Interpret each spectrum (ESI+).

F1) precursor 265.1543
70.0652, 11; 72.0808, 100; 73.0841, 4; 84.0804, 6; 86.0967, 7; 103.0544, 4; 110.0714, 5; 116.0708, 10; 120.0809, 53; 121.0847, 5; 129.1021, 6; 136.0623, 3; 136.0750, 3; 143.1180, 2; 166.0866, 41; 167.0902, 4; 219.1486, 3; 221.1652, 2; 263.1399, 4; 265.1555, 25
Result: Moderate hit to Valylphenylalanine, CC(C)C(N)C(O)=NC(Cc1ccccc1)C(=O)O; C14H20N2O3 as [M+H]+. The formula is firmer than the structure. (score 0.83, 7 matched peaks). Elutes at 62 s.
Annotated peaks: m/z 265.1555 C14H21N2O3+ (precursor); m/z 166.0866 C9H12NO2+ loss of C5H9NO; m/z 103.0544 C8H7+ loss of C6H14N2O3; m/z 72.0808 C4H10N+ loss of C10H11NO3

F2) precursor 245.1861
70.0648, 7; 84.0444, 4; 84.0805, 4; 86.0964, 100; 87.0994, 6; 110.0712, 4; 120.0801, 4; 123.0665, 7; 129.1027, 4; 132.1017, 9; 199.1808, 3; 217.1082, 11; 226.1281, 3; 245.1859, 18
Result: Level 2: Leucylleucine | C12H24N2O3 | [M+H]+ | CC(C)CC(N)C(=O)NC(CC(C)C)C(=O)O Could also be H-Leu-Ile-OH (CCC(C)C(NC(=O)C(N)CC(C)C)C(=O)O). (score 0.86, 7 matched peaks). Elutes at 80 s.
Annotated peaks: m/z 245.1859 C12H25N2O3+ (precursor); m/z 199.1808 C11H23N2O+ loss of CH2O2; m/z 132.1017 C6H14NO2+ loss of C6H11NO; m/z 129.1027 C6H13N2O+ loss of C6H12O2; m/z 86.0964 C5H12N+ loss of C7H13NO3; m/z 84.0805 C5H10N+ loss of C7H15NO3; m/z 70.0648 C4H8N+ loss of C8H17NO3

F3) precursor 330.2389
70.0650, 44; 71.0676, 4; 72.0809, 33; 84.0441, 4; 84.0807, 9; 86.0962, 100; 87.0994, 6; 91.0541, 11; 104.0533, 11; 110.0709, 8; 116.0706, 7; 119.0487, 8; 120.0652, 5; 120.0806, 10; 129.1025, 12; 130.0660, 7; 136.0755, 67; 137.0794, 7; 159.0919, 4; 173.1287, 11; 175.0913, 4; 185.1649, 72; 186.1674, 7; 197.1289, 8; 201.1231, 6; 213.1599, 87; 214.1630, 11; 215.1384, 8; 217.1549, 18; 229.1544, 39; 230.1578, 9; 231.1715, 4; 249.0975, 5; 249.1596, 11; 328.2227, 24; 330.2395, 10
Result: Ion C16H32N3O4+, likely [M+H]+ of C16H31N3O4; structure open. Elutes at 120 s.
Annotated peaks: m/z 330.2395 C16H32N3O4+ (precursor); m/z 249.1596 C14H21N2O2+ loss of C2H11NO2; m/z 229.1544 C11H21N2O3+ loss of C5H11NO; m/z 217.1549 C10H21N2O3+ loss of C6H11NO; m/z 215.1384 C10H19N2O3+ loss of C6H13NO; m/z 213.1599 C11H21N2O2+ loss of C5H11NO2; m/z 201.1231 C9H17N2O3+ loss of C7H15NO; m/z 197.1289 C10H17N2O2+ loss of C6H15NO2; m/z 185.1649 C10H21N2O+ loss of C6H11NO3; m/z 173.1287 C8H17N2O2+ loss of C8H15NO2; m/z 159.0919 C10H11N2+ loss of C6H21NO4; m/z 136.0755 C8H10NO+ loss of C8H22N2O3; m/z 130.0660 C9H8N+; m/z 129.1025 C6H13N2O+; m/z 119.0487 C8H7O+; m/z 116.0706 C5H10NO2+; m/z 110.0709 C5H8N3+; m/z 91.0541 C7H7+; m/z 86.0962 C5H12N+; m/z 84.0807 C5H10N+; m/z 72.0809 C4H10N+; m/z 70.0650 C4H8N+

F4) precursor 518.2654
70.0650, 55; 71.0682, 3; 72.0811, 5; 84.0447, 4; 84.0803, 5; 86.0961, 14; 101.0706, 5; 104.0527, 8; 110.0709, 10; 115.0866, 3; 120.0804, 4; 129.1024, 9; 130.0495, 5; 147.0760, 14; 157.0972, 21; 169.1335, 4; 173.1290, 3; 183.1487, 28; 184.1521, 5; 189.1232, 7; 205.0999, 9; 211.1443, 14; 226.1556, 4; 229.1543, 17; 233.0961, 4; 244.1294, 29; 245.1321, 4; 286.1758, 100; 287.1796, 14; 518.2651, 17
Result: Ion C22H40N5O7S+, likely [M+H]+ of C22H39N5O7S; structure open. Elutes at 182 s.
Annotated peaks: m/z 518.2651 C22H40N5O7S+ (precursor); m/z 286.1758 C13H24N3O4+; m/z 244.1294 C10H18N3O4+; m/z 229.1543 C11H21N2O3+; m/z 211.1443 C11H19N2O2+; m/z 205.0999 C8H17N2O2S+; m/z 189.1232 C8H17N2O3+; m/z 169.1335 C9H17N2O+; m/z 157.0972 C7H13N2O2+; m/z 147.0760 C5H11N2O3+; m/z 130.0495 C5H8NO3+; m/z 129.1024 C6H13N2O+; m/z 110.0709 C5H8N3+; m/z 104.0527 C4H10NS+; m/z 101.0706 C4H9N2O+; m/z 86.0961 C5H12N+; m/z 84.0803 C5H10N+; m/z 72.0811 C4H10N+; m/z 70.0650 C4H8N+

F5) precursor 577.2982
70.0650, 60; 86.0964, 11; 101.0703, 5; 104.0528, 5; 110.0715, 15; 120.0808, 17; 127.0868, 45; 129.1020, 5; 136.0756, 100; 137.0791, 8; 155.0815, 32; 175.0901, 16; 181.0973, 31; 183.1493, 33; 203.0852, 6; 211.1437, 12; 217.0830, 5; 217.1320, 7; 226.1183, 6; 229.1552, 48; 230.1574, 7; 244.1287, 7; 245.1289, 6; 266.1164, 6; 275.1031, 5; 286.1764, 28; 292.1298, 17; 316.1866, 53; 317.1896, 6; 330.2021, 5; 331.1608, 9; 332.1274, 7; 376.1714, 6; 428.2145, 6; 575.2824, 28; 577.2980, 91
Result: Ion C27H41N6O8+, likely [M+H]+ of C27H40N6O8; structure open. Elutes at 186 s.
Annotated peaks: m/z 577.2980 C27H41N6O8+ (precursor); m/z 428.2145 C18H30N5O7+ loss of C9H11NO; m/z 376.1714 C15H26N3O8+; m/z 331.1608 C13H23N4O6+; m/z 330.2021 C15H28N3O5+; m/z 316.1866 C14H26N3O5+; m/z 292.1298 C14H18N3O4+; m/z 286.1764 C13H24N3O4+; m/z 245.1289 C14H17N2O2+; m/z 244.1287 C10H18N3O4+; m/z 229.1552 C11H21N2O3+; m/z 226.1183 C10H16N3O3+; m/z 217.0830 C9H9N6O+; m/z 211.1437 C11H19N2O2+; m/z 203.0852 C16H11+; m/z 181.0973 C9H13N2O2+; m/z 155.0815 C7H11N2O2+; m/z 136.0756 C8H10NO+; m/z 129.1020 C6H13N2O+; m/z 127.0868 C6H11N2O+; m/z 110.0715 C5H8N3+; m/z 101.0703 C4H9N2O+; m/z 86.0964 C5H12N+; m/z 70.0650 C4H8N+

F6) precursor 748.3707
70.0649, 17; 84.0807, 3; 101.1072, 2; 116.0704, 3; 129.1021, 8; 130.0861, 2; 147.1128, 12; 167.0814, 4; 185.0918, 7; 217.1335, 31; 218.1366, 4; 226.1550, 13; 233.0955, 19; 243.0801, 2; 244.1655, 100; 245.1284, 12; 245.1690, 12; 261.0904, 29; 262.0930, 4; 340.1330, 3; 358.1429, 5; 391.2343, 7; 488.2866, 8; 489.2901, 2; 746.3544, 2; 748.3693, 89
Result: Ion C35H54N7O9S+, likely [M+H]+ of C35H53N7O9S; structure open. Likely class: Polypeptides. Elutes at 207 s.
Annotated peaks: m/z 748.3693 C35H54N7O9S+ (precursor); m/z 391.2343 C20H31N4O4+; m/z 245.1284 C14H17N2O2+; m/z 244.1655 C11H22N3O3+; m/z 226.1550 C11H20N3O2+; m/z 217.1335 C13H17N2O+; m/z 185.0918 C8H13N2O3+; m/z 147.1128 C6H15N2O2+; m/z 129.1021 C6H13N2O+; m/z 70.0649 C4H8N+
Structure candidates for C35H53N7O9S [M+H]+, most likely first: CSCCC(NC(=O)C(N)CCC(=O)O)C(=O)N1CCCC1C(=O)NC(Cc1ccccc1)C(=O)N1CCCC1C(=O)NC(CCCCN)C(=O)O: 59%; none of these: 41%

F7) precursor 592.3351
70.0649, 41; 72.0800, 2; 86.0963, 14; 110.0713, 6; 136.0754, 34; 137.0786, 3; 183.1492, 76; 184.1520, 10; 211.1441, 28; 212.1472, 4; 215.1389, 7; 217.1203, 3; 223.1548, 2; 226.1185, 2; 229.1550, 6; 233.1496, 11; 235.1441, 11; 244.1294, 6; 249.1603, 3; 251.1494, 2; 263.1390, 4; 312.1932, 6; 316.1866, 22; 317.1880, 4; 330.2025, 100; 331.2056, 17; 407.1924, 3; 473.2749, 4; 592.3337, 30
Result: Ion C29H46N5O8+, likely [M+H]+ of C29H45N5O8; structure open. Elutes at 222 s.
Annotated peaks: m/z 592.3337 C29H46N5O8+ (precursor); m/z 330.2025 C15H28N3O5+; m/z 316.1866 C14H26N3O5+; m/z 244.1294 C10H18N3O4+; m/z 235.1441 C13H19N2O2+; m/z 233.1496 C10H21N2O4+; m/z 229.1550 C11H21N2O3+; m/z 215.1389 C10H19N2O3+; m/z 211.1441 C11H19N2O2+; m/z 136.0754 C8H10NO+; m/z 110.0713 C5H8N3+; m/z 86.0963 C5H12N+; m/z 70.0649 C4H8N+

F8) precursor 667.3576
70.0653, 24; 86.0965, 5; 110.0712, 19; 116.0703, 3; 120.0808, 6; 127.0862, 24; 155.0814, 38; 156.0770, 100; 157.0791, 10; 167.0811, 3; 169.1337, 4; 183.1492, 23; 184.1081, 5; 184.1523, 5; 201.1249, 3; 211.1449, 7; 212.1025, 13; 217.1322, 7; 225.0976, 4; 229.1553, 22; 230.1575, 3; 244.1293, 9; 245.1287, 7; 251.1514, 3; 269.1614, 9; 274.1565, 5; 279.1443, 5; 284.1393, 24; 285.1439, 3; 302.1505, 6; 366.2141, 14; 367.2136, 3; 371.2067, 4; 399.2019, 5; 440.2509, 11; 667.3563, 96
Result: Ion C33H47N8O7+, likely [M+H]+ of C33H46N8O7; structure open. Likely class: Polypeptides. Elutes at 224 s.
Annotated peaks: m/z 667.3563 C33H47N8O7+ (precursor); m/z 440.2509 C20H34N5O6+; m/z 399.2019 C21H27N4O4+; m/z 366.2141 C17H28N5O4+; m/z 302.1505 C16H20N3O3+; m/z 284.1393 C16H18N3O2+; m/z 269.1614 C12H21N4O3+; m/z 245.1287 C14H17N2O2+; m/z 229.1553 C11H21N2O3+; m/z 212.1025 C9H14N3O3+; m/z 211.1449 C11H19N2O2+; m/z 184.1081 C8H14N3O2+; m/z 156.0770 C6H10N3O2+; m/z 155.0814 C7H11N2O2+; m/z 127.0862 C6H11N2O+; m/z 110.0712 C5H8N3+; m/z 86.0965 C5H12N+; m/z 70.0653 C4H8N+

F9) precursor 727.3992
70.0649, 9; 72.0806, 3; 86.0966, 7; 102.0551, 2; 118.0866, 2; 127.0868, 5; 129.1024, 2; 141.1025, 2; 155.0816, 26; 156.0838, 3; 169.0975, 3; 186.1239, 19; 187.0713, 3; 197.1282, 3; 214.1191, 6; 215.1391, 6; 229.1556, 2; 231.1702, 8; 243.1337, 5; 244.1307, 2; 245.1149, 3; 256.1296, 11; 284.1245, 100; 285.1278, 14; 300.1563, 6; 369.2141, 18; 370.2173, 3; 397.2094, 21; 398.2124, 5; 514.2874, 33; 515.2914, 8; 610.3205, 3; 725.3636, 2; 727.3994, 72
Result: Ion C32H55N8O11+, likely [M+H]+ of C32H54N8O11; structure open. Elutes at 253 s.
Annotated peaks: m/z 727.3994 C32H55N8O11+ (precursor); m/z 514.2874 C23H40N5O8+; m/z 243.1337 C11H19N2O4+; m/z 231.1702 C11H23N2O3+; m/z 215.1391 C10H19N2O3+; m/z 214.1191 C9H16N3O3+; m/z 186.1239 C8H16N3O2+; m/z 155.0816 C7H11N2O2+; m/z 127.0868 C6H11N2O+; m/z 86.0966 C5H12N+; m/z 70.0649 C4H8N+
Structure candidates for C32H54N8O11 [M+H]+, most likely first: CCC(C)C(NC(=O)C(CCC(=O)O)NC(=O)CNC(=O)C1CCCN1C(=O)C(NC(=O)C(N)CC(N)=O)C(C)C)C(=O)NC(C(=O)O)C(C)C (in silico): 8%; CC(C)CC(NC(=O)C(CCC(=O)O)NC(=O)CNC(=O)C1CCCN1C(=O)C(NC(=O)C(N)CC(N)=O)C(C)C)C(=O)NC(C(=O)O)C(C)C (in silico): 3%; none of these: 89%

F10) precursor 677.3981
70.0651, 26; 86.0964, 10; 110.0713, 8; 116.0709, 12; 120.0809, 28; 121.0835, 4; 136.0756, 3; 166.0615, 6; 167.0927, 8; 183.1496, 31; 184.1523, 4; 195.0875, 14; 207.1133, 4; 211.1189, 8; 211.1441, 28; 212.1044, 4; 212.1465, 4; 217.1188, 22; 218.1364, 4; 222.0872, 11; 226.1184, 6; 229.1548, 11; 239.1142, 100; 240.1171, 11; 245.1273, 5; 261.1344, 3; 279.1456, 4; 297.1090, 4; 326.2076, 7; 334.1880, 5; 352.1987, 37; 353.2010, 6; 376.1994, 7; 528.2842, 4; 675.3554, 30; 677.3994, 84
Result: Ion C32H53N8O8+, likely [M+H]+ of C32H52N8O8; structure open. Elutes at 254 s.
Annotated peaks: m/z 677.3994 C32H53N8O8+ (precursor); m/z 352.1987 C16H26N5O4+; m/z 334.1880 C16H24N5O3+; m/z 279.1456 C13H19N4O3+; m/z 239.1142 C10H15N4O3+; m/z 229.1548 C11H21N2O3+; m/z 226.1184 C10H16N3O3+; m/z 222.0872 C10H12N3O3+; m/z 211.1441 C11H19N2O2+; m/z 211.1189 C9H15N4O2+; m/z 207.1133 C11H15N2O2+; m/z 195.0875 C8H11N4O2+; m/z 167.0927 C7H11N4O+; m/z 166.0615 C7H8N3O2+; m/z 116.0709 C5H10NO2+; m/z 110.0713 C5H8N3+; m/z 86.0964 C5H12N+; m/z 70.0651 C4H8N+

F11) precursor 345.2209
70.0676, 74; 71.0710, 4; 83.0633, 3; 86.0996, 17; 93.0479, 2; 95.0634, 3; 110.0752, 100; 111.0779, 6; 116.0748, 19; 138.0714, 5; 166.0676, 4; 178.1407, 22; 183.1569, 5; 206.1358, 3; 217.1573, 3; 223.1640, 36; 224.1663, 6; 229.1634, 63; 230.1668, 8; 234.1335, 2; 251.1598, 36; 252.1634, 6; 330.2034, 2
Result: Unknown. Elutes at 274 s.

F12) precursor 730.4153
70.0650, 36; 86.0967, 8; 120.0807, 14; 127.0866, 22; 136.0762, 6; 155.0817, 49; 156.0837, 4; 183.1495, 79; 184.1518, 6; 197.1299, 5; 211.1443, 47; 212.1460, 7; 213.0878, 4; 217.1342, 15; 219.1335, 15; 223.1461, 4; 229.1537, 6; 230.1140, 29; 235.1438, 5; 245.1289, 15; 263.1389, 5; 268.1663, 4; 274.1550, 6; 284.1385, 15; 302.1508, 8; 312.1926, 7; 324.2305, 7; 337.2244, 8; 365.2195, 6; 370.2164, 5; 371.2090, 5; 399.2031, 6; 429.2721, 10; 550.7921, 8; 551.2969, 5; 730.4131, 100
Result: Ion C36H56N7O9+, likely [M+H]+ of C36H55N7O9; structure open. Likely class: Polypeptides. Elutes at 342 s.
Annotated peaks: m/z 730.4131 C36H56N7O9+ (precursor); m/z 399.2031 C21H27N4O4+; m/z 370.2164 C26H28NO+; m/z 284.1385 C16H18N3O2+; m/z 274.1550 C15H20N3O2+; m/z 268.1663 C13H22N3O3+; m/z 263.1389 C14H19N2O3+; m/z 245.1289 C14H17N2O2+; m/z 235.1438 C13H19N2O2+; m/z 229.1537 C11H21N2O3+; m/z 219.1335 C9H19N2O4+; m/z 217.1342 C13H17N2O+; m/z 211.1443 C11H19N2O2+; m/z 155.0817 C7H11N2O2+; m/z 136.0762 C8H10NO+; m/z 127.0866 C6H11N2O+; m/z 86.0967 C5H12N+; m/z 70.0650 C4H8N+

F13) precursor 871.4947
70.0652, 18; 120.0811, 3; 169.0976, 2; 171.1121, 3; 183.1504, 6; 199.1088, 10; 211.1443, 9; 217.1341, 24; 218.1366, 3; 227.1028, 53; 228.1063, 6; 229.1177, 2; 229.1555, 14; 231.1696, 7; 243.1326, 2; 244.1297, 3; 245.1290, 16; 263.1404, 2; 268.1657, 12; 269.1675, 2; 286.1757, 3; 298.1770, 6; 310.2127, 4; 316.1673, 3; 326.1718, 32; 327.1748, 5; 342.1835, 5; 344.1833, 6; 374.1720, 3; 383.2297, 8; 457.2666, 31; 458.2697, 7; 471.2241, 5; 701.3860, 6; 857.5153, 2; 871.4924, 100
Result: Ion C43H67N8O11+, likely [M+H]+ of C43H66N8O11; structure open. Elutes at 363 s.
Annotated peaks: m/z 871.4924 C43H67N8O11+ (precursor); m/z 701.3860 C35H53N6O9+ loss of C8H14N2O2; m/z 344.1833 C16H22N7O2+; m/z 310.2127 C16H28N3O3+; m/z 286.1757 C13H24N3O4+; m/z 268.1657 C13H22N3O3+; m/z 245.1290 C14H17N2O2+; m/z 231.1696 C11H23N2O3+; m/z 229.1555 C11H21N2O3+; m/z 229.1177 C10H17N2O4+; m/z 227.1028 C10H15N2O4+; m/z 217.1341 C13H17N2O+; m/z 211.1443 C11H19N2O2+; m/z 171.1121 C8H15N2O2+; m/z 169.0976 C8H13N2O2+; m/z 70.0652 C4H8N+

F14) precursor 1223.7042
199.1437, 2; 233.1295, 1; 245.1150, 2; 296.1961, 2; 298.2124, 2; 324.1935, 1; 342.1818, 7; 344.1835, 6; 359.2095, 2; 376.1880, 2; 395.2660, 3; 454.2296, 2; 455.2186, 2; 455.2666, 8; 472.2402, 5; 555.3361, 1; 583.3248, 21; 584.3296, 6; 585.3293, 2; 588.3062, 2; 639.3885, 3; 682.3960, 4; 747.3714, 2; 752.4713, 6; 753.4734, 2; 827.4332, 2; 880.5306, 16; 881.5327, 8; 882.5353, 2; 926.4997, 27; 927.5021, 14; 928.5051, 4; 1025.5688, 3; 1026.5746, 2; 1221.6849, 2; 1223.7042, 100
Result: No annotation. Elutes at 414 s.

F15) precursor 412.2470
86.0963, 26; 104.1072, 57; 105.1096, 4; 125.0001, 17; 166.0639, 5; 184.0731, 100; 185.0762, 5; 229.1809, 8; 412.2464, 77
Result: Fragments are those of a lysophosphatidylcholine. Mass fits LPC 10:0, C18H38NO7P, as [M+H]+. Elutes at 475 s.
Annotated peaks: m/z 412.2464 C18H39NO7P+ (precursor); m/z 184.0731 C5H15NO4P+; m/z 125.0001 C2H6O4P+; m/z 104.1072 C5H14NO+; m/z 86.0963 C5H12N+

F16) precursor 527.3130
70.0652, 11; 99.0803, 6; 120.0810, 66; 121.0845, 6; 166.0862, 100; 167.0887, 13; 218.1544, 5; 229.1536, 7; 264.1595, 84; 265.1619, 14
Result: Ion formula C30H43N2O6+; adduct and structure open. Likely class: Carboxylic acids and derivatives. Elutes at 481 s.
Annotated peaks: m/z 264.1595 C15H22NO3+; m/z 229.1536 C11H21N2O3+; m/z 218.1544 C14H20NO+; m/z 166.0862 C9H12NO2+; m/z 99.0803 C6H11O+; m/z 70.0652 C4H8N+

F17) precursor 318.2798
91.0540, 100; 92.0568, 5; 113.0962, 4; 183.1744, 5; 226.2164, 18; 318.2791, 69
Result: Ion formula C21H36NO+; adduct and structure open. Likely class: Benzene and substituted derivatives. Elutes at 520 s.
Annotated peaks: m/z 318.2791 C21H36NO+ (precursor); m/z 226.2164 C14H28NO+ loss of C7H8; m/z 183.1744 C12H23O+ loss of C9H13N; m/z 113.0962 C7H13O+; m/z 91.0540 C7H7+

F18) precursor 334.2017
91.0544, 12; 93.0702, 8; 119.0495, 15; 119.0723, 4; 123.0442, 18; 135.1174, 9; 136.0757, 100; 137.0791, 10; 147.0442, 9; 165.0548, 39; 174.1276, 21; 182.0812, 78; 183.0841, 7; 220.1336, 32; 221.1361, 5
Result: Ion C19H28NO4+, likely [M+H]+ of C19H27NO4; structure open. Likely class: Carboxylic acids and derivatives. Elutes at 537 s.
Annotated peaks: m/z 220.1336 C13H18NO2+ loss of C6H10O2; m/z 182.0812 C9H12NO3+ loss of C10H16O; m/z 174.1276 C12H16N+ loss of C7H12O4; m/z 165.0548 C9H9O3+ loss of C10H19NO; m/z 147.0442 C9H7O2+ loss of C10H21NO2; m/z 136.0757 C8H10NO+ loss of C11H18O3; m/z 135.1174 C10H15+ loss of C9H13NO4; m/z 123.0442 C7H7O2+; m/z 119.0495 C8H7O+; m/z 93.0702 C7H9+; m/z 91.0544 C7H7+

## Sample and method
MS platform: impact
Run details: run type: blank
Data set: Burkholderia trimethoprim LB
